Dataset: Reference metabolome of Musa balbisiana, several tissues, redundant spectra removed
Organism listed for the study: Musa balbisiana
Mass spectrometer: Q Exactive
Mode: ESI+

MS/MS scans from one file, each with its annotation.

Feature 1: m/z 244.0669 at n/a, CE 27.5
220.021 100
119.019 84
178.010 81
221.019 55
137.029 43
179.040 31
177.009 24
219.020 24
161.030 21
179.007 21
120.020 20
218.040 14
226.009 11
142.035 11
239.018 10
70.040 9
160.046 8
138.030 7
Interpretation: Unassigned.

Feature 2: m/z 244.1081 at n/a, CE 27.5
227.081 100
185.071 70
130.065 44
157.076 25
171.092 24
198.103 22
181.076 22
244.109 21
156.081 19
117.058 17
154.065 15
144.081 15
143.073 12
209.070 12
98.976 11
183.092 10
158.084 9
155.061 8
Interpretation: Ion C13H14N3O2+, likely [M+H]+ of C13H13N3O2; structure open. Class: Indoles and derivatives.
Structure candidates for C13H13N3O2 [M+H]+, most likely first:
N#CCn1cc(CC(N)C(=O)O)c2ccccc21 (in silico) 0.13
not listed 0.87
Peak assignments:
117.058 = C8H7N+•
130.065 = C9H8N+
143.073 = C10H9N+•
144.081 = C10H10N+
154.065 = C11H8N+ (loss of C2H6N2O2)
155.061 = C10H7N2+ (loss of C3H7NO2)
156.081 = C11H10N+ (loss of C2H4N2O2)
157.076 = C10H9N2+ (loss of C3H5NO2)
171.092 = C11H11N2+ (loss of C2H3NO2)
181.076 = C12H9N2+ (loss of CH5NO2)
183.092 = C12H11N2+ (loss of CH3NO2)
185.071 = C11H9N2O+ (loss of C2H5NO)
198.103 = C12H12N3+ (loss of CH2O2)
209.070 = C13H9N2O+ (loss of H2O + NH3)
227.081 = C13H11N2O2+ (loss of NH3)
244.109 = C13H14N3O2+ precursor

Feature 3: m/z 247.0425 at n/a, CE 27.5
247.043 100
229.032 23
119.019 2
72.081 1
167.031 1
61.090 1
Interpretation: Ion C7H12NaO8+, likely [M+Na]+ of C7H12O8; structure open.
Structure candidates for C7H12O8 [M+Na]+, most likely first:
2,3,4,5,6-pentahydroxy-7-oxoheptanoic acid, O=CC(O)C(O)C(O)C(O)C(O)C(=O)O 0.08
2,3-dihydroxy-3-(3,4,5-trihydroxyoxolan-2-yl)propanoic acid, O=C(O)C(O)C(O)C1OC(O)C(O)C1O 0.05
not listed 0.87
Peak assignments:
167.031 = C6H8NaO4+ (loss of CH4O4)
229.032 = C7H10NaO7+ (loss of H2O)
247.043 = C7H12NaO8+ precursor

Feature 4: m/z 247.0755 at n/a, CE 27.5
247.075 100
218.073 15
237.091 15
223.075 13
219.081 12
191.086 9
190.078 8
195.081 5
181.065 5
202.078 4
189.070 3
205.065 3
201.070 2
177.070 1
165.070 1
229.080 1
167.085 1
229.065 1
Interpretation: Ion formula probably C17H11O2+.
Peak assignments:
165.070 = C13H9+ (loss of C4H2O2)
177.070 = C14H9+ (loss of C3H2O2)
181.065 = C13H9O+ (loss of C4H2O)
189.070 = C15H9+ (loss of C2H2O2)
190.078 = C15H10+•
191.086 = C15H11+ (loss of C2O2)
201.070 = C16H9+ (loss of CH2O2)
202.078 = C16H10+•
205.065 = C15H9O+ (loss of C2H2O)
218.073 = C16H10O+•
219.081 = C16H11O+ (loss of CO)
229.065 = C17H9O+ (loss of H2O)
247.075 = C17H11O2+ precursor

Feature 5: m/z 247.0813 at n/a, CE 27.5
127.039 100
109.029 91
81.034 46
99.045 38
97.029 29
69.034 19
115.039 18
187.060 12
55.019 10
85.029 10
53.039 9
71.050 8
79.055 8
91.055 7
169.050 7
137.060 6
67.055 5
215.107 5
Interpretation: Ion formula C10H15O7+; adduct and structure open.
Structure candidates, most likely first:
CC(=O)OC1C2COC(O2)C(OC(C)=O)C1O as [M+H]+ 0.09
cellulose acetate, CC(=O)OCC1OC(O)C(OC(C)=O)C(O)C1O as [M+H-H2O]+ 0.05
CC(=O)OC1C2OCC(O2)C(O)C1OC(C)=O as [M+H]+ 0.04
CC(=O)OCC1OC(O)(COC(C)=O)C(O)C1O as [M+H-H2O]+ 0.04
not listed 0.78
Peak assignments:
53.039 = C4H5+
55.019 = C3H3O+
67.055 = C5H7+
69.034 = C4H5O+
71.050 = C4H7O+
79.055 = C6H7+
81.034 = C5H5O+
85.029 = C4H5O2+
91.055 = C7H7+
97.029 = C5H5O2+
99.045 = C5H7O2+
109.029 = C6H5O2+
115.039 = C5H7O3+
127.039 = C6H7O3+
137.060 = C8H9O2+
169.050 = C8H9O4+ (loss of C2H6O3)
187.060 = C8H11O5+ (loss of C2H4O2)

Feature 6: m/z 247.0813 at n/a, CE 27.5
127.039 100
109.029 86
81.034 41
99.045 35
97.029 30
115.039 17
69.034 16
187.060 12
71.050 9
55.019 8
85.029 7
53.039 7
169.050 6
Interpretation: Ion formula C10H15O7+; adduct and structure open.
Structure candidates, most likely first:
CC(=O)OC1C2COC(O2)C(OC(C)=O)C1O as [M+H]+ 0.09
cellulose acetate, CC(=O)OCC1OC(O)C(OC(C)=O)C(O)C1O as [M+H-H2O]+ 0.05
CC(=O)OC1C2OCC(O2)C(O)C1OC(C)=O as [M+H]+ 0.04
CC(=O)OCC1OC(O)(COC(C)=O)C(O)C1O as [M+H-H2O]+ 0.04
not listed 0.78
Peak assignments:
53.039 = C4H5+
55.019 = C3H3O+
69.034 = C4H5O+
71.050 = C4H7O+
81.034 = C5H5O+
85.029 = C4H5O2+
97.029 = C5H5O2+
99.045 = C5H7O2+
109.029 = C6H5O2+
115.039 = C5H7O3+
127.039 = C6H7O3+
169.050 = C8H9O4+ (loss of C2H6O3)
187.060 = C8H11O5+ (loss of C2H4O2)

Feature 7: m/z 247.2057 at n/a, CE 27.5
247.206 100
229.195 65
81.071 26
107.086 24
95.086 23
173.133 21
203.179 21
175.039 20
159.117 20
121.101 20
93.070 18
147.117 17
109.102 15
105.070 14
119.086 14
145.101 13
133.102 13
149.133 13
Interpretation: Ion formula C17H27O+; adduct and structure open.
Structure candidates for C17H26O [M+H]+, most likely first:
CC(=O)CC1(C)C2CC3(CC=C2C)C(C)CCC13 0.13
CCC=CCC=CCC=CCC=CCCC(C)=O (in silico) 0.03
not listed 0.84
Peak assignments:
81.071 = C6H9+
93.070 = C7H9+
95.086 = C7H11+
105.070 = C8H9+
107.086 = C8H11+
109.102 = C8H13+
119.086 = C9H11+
121.101 = C9H13+
133.102 = C10H13+
145.101 = C11H13+
147.117 = C11H15+
149.133 = C11H17+ (loss of C6H10O)
159.117 = C12H15+ (loss of C5H12O)
173.133 = C13H17+ (loss of C4H10O)
203.179 = C15H23+ (loss of C2H4O)
229.195 = C17H25+ (loss of H2O)
247.206 = C17H27O+ precursor

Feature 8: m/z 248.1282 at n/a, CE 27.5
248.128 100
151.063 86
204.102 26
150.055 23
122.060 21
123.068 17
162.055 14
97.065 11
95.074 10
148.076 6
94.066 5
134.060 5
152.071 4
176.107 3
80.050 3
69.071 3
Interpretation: Ion formula C14H18NO3+; adduct and structure open.
Peak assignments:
94.066 = C6H8N+
97.065 = C6H9O+
122.060 = C7H8NO+
123.068 = C7H9NO+•
134.060 = C8H8NO+
148.076 = C9H10NO+
150.055 = C8H8NO2+ (loss of C6H10O)
151.063 = C8H9NO2+•
152.071 = C8H10NO2+ (loss of C6H8O)
162.055 = C9H8NO2+ (loss of C5H10O)
204.102 = C12H14NO2+ (loss of C2H4O)
248.128 = C14H18NO3+ precursor
